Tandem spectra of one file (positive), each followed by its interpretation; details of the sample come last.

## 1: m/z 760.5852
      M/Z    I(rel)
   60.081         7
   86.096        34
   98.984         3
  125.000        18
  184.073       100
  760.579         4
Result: Lipid: PC 34:1 (C42H82NO8P, [M+H]+). Retention time: 516 s.
Assigned peaks: 60.081 = C3H10N+ | 86.096 = C5H12N+ | 125.000 = C2H6O4P+ | 184.073 = C5H15NO4P+ | 760.579 = C42H83NO8P+ (precursor)

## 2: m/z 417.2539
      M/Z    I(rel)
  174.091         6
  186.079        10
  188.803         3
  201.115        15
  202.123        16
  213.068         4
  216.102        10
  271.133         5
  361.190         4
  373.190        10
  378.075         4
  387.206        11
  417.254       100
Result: Formula only (level 4): ion C27H33N2O2+; adduct uncertain. Retention time: 541 s.
Assigned peaks: 174.091 = C11H12NO+ | 186.079 = C11H10N2O+• | 201.115 = C13H15NO+• | 202.123 = C13H16NO+ | 216.102 = C13H14NO2+ | 361.190 = C23H25N2O2+ | 373.190 = C24H25N2O2+ | 387.206 = C25H27N2O2+ | 417.254 = C27H33N2O2+ (precursor)

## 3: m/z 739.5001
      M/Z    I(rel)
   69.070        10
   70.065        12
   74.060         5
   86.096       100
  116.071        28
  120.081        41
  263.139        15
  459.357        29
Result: C42H67N4O7+; most likely C42H66N4O7 as [M+H]+. No structure assigned. Class: Carboxylic acids and derivatives. Confidence 0.92. Retention time: 498 s.
Chance of each structure for C42H66N4O7 [M+H]+: CCCCCC=CCC=CCCCCCCCC(=O)NC(C(=O)NC(C(=O)NC(Cc1ccccc1)C(=O)N1CCCC1C(=O)O)C(C)CC)C(C)O (in silico) 0.18 | other 0.82
Assigned peaks: 69.070 = C5H9+ | 70.065 = C4H8N+ | 74.060 = C3H8NO+ | 86.096 = C5H12N+ | 116.071 = C5H10NO2+ | 120.081 = C8H10N+ | 263.139 = C14H19N2O3+ | 459.357 = C28H47N2O3+

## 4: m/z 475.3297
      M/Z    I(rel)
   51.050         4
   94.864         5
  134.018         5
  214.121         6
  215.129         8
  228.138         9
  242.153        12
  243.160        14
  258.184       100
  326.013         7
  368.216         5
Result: Unassigned. Retention time: 555 s.

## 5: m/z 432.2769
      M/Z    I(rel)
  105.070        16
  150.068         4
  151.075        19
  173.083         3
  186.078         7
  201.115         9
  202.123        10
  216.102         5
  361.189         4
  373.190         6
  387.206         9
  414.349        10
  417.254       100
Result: Unknown. Retention time: 541 s.

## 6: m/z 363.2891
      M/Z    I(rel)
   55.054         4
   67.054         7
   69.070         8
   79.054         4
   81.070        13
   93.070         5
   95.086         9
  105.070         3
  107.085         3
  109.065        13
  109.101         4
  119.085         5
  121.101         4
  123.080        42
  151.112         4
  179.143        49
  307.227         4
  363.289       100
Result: Ion formula C23H39O3+; adduct and structure open. Class: Fatty Acyls. Confidence 1.00. Retention time: 510 s.
Assigned peaks: 55.054 = C4H7+ | 67.054 = C5H7+ | 69.070 = C5H9+ | 79.054 = C6H7+ | 81.070 = C6H9+ | 93.070 = C7H9+ | 95.086 = C7H11+ | 105.070 = C8H9+ | 107.085 = C8H11+ | 109.065 = C7H9O+ | 109.101 = C8H13+ | 119.085 = C9H11+ | 121.101 = C9H13+ | 123.080 = C8H11O+ | 151.112 = C10H15O+ | 179.143 = C12H19O+ | 307.227 = C19H31O3+ | 363.289 = C23H39O3+ (precursor)

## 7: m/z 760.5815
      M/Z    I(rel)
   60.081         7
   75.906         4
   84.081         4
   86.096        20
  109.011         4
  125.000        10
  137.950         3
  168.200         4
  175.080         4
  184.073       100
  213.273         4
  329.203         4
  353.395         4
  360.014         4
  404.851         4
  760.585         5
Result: Level 3: PC 34:1 | C42H82NO8P | [M+H]+. Retention time: 561 s.
Assigned peaks: 60.081 = C3H10N+ | 84.081 = C5H10N+ | 86.096 = C5H12N+ | 125.000 = C2H6O4P+ | 184.073 = C5H15NO4P+ | 760.585 = C42H83NO8P+ (precursor)

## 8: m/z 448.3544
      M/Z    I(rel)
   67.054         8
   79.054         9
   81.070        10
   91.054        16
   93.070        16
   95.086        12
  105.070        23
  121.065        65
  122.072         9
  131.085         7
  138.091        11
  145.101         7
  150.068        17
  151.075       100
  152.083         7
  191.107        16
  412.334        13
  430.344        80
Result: Best formula C26H45N3O3 as [M+H]+; not identified further. Retention time: 494 s.
Assigned peaks: 67.054 = C5H7+ | 79.054 = C6H7+ | 81.070 = C6H9+ | 91.054 = C7H7+ | 93.070 = C7H9+ | 95.086 = C7H11+ | 105.070 = C8H9+ | 121.065 = C8H9O+ | 131.085 = C10H11+ | 138.091 = C8H12NO+ | 145.101 = C11H13+ | 150.068 = C9H10O2+• | 151.075 = C9H11O2+ | 191.107 = C12H15O2+ | 412.334 = C26H42N3O+ | 430.344 = C26H44N3O2+

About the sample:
Organism: Mus musculus
Instrument: Q Exactive
Study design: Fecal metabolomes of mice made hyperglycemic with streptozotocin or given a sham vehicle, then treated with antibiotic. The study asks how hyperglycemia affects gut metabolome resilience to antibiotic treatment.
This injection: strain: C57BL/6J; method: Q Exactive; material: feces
Study: Hyperglycemic Gut Antibiotic Resilience
Tags: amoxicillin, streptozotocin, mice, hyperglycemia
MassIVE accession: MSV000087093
